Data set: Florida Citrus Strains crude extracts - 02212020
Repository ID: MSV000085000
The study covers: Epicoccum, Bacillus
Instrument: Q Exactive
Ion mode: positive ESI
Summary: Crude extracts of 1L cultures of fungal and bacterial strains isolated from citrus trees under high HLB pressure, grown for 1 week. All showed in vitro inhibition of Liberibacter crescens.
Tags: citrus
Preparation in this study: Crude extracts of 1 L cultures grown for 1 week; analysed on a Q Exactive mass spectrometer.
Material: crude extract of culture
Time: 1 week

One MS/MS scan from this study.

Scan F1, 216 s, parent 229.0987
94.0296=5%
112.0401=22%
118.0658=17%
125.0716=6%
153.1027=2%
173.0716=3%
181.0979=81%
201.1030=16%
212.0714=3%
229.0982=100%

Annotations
F1 (229.0987): Level 4: C13H13N2O2+.
Fragment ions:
  m/z 229.0982 C13H13N2O2+ (precursor)
  m/z 201.1030 C12H13N2O+ loss of CO
  m/z 125.0716 C6H9N2O+
  m/z 118.0658 C8H8N+
  m/z 112.0401 C5H6NO2+
  m/z 94.0296 C5H4NO+
